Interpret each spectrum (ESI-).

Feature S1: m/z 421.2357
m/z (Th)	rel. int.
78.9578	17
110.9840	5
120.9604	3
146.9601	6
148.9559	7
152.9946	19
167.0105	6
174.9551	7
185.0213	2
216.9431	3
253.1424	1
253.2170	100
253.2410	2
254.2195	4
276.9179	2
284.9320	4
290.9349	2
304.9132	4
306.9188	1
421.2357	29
C20H38O7P-; most likely C20H39O7P as [M-H]-. No structure assigned. (p = 0.95). RT = 11.6 min Collision energy 40.
Fragment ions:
78.9578 O3P-
110.9840 CH4O4P-
152.9946 C3H6O5P-
167.0105 C4H8O5P-
253.2170 C16H29O2-
421.2357 precursor
Structure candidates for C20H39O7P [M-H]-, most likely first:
CCCCCCC=CCCCCCCCC(=O)OCC(O)COP(=O)(O)OC (in silico): 17%
CCCCCCC=CCCCCCCCC(=O)OC(CO)COP(=O)(O)OC (in silico): 4%
none of these: 79%

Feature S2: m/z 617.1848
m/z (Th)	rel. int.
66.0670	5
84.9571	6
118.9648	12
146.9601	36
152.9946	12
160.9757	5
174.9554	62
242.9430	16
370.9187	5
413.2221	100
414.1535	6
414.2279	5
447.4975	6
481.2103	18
No annotation. RT = 11.3 min Collision energy 40.

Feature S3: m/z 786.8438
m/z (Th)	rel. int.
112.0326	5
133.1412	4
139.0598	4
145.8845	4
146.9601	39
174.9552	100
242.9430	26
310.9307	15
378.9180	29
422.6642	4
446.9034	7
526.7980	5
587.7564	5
Not annotated. RT = 11.4 min Collision energy 40.

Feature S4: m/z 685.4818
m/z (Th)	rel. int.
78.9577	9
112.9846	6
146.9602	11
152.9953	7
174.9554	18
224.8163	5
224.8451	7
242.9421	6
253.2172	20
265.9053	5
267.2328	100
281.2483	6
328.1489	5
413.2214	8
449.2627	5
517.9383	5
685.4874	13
C38H70O8P-; most likely C38H71O8P as [M-H]-. No structure assigned. Likely class: Glycerophospholipids. (p = 0.95). RT = 11.4 min Collision energy 40.
Fragment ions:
78.9577 O3P-
152.9953 C3H6O5P-
253.2172 C16H29O2-
267.2328 C17H31O2-
281.2483 C18H33O2-
449.2627 C22H42O7P-
Structure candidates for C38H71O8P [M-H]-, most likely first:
CCCCCCCC=CCCCCCCCC(=O)OCC(COP(=O)(O)OC)OC(=O)CCCCCCCC=CCCCCCCC: 6%
none of these: 94%

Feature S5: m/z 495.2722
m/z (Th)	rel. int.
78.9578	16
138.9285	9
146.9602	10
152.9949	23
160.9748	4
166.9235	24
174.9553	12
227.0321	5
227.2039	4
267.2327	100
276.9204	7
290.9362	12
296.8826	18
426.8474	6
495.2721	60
Fragments are those of a lysophosphatidylglycerol. Mass fits LPG 17:1, C23H45O9P, as [M-H]-. RT = 11.6 min Collision energy 40.
Fragment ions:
78.9578 O3P-
152.9949 C3H6O5P-
267.2327 C17H31O2-
495.2721 precursor

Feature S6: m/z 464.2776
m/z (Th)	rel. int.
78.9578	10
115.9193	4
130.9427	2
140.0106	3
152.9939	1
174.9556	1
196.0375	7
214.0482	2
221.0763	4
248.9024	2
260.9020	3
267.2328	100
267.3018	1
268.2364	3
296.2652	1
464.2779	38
Level 3: LPE 17:1 | C22H44NO7P | [M-H]-. Double-bond position and branching are not determined. RT = 11.6 min Collision energy 40.
Fragment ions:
78.9578 O3P-
196.0375 C5H11NO5P-
267.2328 C17H31O2-
464.2779 precursor

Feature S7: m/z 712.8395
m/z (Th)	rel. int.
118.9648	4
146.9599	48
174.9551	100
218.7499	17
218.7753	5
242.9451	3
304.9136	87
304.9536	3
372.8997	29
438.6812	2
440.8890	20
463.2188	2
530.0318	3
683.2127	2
Unassigned. RT = 11.5 min Collision energy 40.

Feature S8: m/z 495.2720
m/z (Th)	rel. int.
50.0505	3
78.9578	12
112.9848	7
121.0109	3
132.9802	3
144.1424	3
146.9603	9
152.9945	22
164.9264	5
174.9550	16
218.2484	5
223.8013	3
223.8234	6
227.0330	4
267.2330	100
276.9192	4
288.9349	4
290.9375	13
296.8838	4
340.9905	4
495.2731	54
Level 3: LPG 17:1 | C23H45O9P | [M-H]-. RT = 11.4 min Collision energy 40.
Fragment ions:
78.9578 O3P-
152.9945 C3H6O5P-
267.2330 C17H31O2-
495.2731 precursor

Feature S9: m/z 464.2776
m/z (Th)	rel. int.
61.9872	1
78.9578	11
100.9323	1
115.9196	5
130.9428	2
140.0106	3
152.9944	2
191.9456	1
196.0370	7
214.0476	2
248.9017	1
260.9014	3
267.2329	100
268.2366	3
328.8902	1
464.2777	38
LPE 17:1, C22H44NO7P, [M-H]-; lysophosphatidylethanolamine by its class-specific fragments. RT = 11.4 min Collision energy 40.
Fragment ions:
78.9578 O3P-
196.0370 C5H11NO5P-
267.2329 C17H31O2-
464.2777 precursor

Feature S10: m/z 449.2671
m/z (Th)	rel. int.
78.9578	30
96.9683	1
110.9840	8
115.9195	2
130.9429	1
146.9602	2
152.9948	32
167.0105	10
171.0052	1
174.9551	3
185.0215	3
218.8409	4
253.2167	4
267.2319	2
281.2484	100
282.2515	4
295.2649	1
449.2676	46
C22H42O7P-; most likely C22H43O7P as [M-H]-. No structure assigned. Likely class: Glycerophospholipids. (p = 0.99). RT = 11.4 min Collision energy 40.
Fragment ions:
78.9578 O3P-
110.9840 CH4O4P-
152.9948 C3H6O5P-
167.0105 C4H8O5P-
281.2484 C18H33O2-
449.2676 precursor
Structure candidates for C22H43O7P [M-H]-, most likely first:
CCCCCCCCC=CCCCCCCCC(=O)OCC(O)COP(=O)(O)OC: 52%
(2-methoxy-3-phosphonooxypropyl) (Z)-octadec-9-enoate, CCCCCCCCC=CCCCCCCCC(=O)OCC(COP(=O)(O)O)OC: 7%
CCCCCCCCC=CCCCCCCCC(=O)OC(CO)COP(=O)(O)OC: 5%
none of these: 36%

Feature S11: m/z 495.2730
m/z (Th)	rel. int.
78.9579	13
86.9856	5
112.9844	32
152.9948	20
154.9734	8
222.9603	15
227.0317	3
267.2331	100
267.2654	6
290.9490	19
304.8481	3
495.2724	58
Level 3: LPG 17:1 | C23H45O9P | [M-H]-. RT = 11.3 min Collision energy 40.
Fragment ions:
78.9579 O3P-
152.9948 C3H6O5P-
154.9734 C2H4O6P-
267.2331 C17H31O2-
495.2724 precursor

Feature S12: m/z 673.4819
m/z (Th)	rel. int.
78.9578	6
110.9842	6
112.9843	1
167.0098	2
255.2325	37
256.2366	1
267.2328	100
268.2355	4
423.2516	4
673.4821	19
C37H70O8P-; most likely C37H71O8P as [M-H]-. No structure assigned. (p = 0.99). RT = 11.4 min Collision energy 40.
Fragment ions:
78.9578 O3P-
110.9842 CH4O4P-
255.2325 C16H31O2-
267.2328 C17H31O2-
423.2516 C20H40O7P-
673.4821 precursor
Structure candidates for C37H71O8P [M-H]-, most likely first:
CCCCCCCC=CCCCCCCCC(=O)OC(COC(=O)CCCCCCCCCCCCCCC)COP(=O)(O)OC: 16%
none of these: 84%

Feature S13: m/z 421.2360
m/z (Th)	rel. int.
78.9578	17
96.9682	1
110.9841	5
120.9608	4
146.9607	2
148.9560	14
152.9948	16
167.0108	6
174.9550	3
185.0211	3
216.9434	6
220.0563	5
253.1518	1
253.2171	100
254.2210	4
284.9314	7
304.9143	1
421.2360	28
C20H38O7P-; most likely C20H39O7P as [M-H]-. No structure assigned. Likely class: Glycerophospholipids. (p = 0.95). RT = 11.4 min Collision energy 40.
Fragment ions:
78.9578 O3P-
110.9841 CH4O4P-
152.9948 C3H6O5P-
167.0108 C4H8O5P-
253.2171 C16H29O2-
421.2360 precursor
Structure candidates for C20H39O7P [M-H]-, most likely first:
CCCCCCC=CCCCCCCCC(=O)OCC(O)COP(=O)(O)OC (in silico): 17%
CCCCCCC=CCCCCCCCC(=O)OC(CO)COP(=O)(O)OC (in silico): 4%
none of these: 79%

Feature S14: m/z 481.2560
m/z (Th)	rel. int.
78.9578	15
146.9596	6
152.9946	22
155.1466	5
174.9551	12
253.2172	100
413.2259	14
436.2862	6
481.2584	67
The ion is C22H42O9P-. Likely class: Glycerophospholipids. (p = 1.00). RT = 11.5 min Collision energy 40.
Fragment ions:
78.9578 O3P-
152.9946 C3H6O5P-
253.2172 C16H29O2-
413.2259 C18H38O8P-
481.2584 precursor

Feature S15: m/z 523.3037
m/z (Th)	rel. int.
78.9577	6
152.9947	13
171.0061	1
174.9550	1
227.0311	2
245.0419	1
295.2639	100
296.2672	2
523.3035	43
Level 3: LPG 19:1 | C25H49O9P | [M-H]-. RT = 11.5 min Collision energy 40.
Fragment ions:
78.9577 O3P-
152.9947 C3H6O5P-
295.2639 C19H35O2-
523.3035 precursor

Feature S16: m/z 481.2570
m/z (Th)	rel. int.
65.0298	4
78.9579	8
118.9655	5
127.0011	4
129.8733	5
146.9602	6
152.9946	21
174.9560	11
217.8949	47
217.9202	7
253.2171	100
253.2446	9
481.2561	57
The ion is C22H42O9P-. Likely class: Glycerophospholipids. (p = 1.00). RT = 11.5 min Collision energy 40.
Fragment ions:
78.9579 O3P-
152.9946 C3H6O5P-
253.2171 C16H29O2-
481.2561 precursor

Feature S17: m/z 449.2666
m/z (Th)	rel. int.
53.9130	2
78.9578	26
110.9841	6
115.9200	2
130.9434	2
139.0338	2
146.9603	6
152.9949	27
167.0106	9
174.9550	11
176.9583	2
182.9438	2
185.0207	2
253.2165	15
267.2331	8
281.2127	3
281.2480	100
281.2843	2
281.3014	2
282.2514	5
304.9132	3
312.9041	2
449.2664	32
Level 3: related to LPE 18:1, with -CH3N (-29.0265 Da). Formula C22H43O7P, [M-H]-. Treat the relationship as a lead only. RT = 11.6 min Collision energy 40.
Fragment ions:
78.9578 O3P-
110.9841 CH4O4P-
152.9949 C3H6O5P-
167.0106 C4H8O5P-
185.0207 C4H10O6P-
281.2480 C18H33O2-
281.2843 C19H37O-
449.2664 precursor

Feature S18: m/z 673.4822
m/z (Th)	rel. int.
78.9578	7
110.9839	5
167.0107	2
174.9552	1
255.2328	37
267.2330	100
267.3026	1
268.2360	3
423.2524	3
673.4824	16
C37H70O8P-; most likely C37H71O8P as [M-H]-. No structure assigned. (p = 0.99). RT = 11.6 min Collision energy 40.
Fragment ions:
78.9578 O3P-
110.9839 CH4O4P-
255.2328 C16H31O2-
267.2330 C17H31O2-
673.4824 precursor
Structure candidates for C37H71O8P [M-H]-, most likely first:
CCCCCCCC=CCCCCCCCC(=O)OC(COC(=O)CCCCCCCCCCCCCCC)COP(=O)(O)OC: 16%
none of these: 84%

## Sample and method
Organism or sample type: Edwardsiella tarda
Acquired on: Agilent 6470A
Sample metadata: strain: ATCC 15947; medium: M9 minimal medium; time: 5 h; material: Bacterial cells; treatment: exogenous L-arginine; sample source: Wild-type
Study: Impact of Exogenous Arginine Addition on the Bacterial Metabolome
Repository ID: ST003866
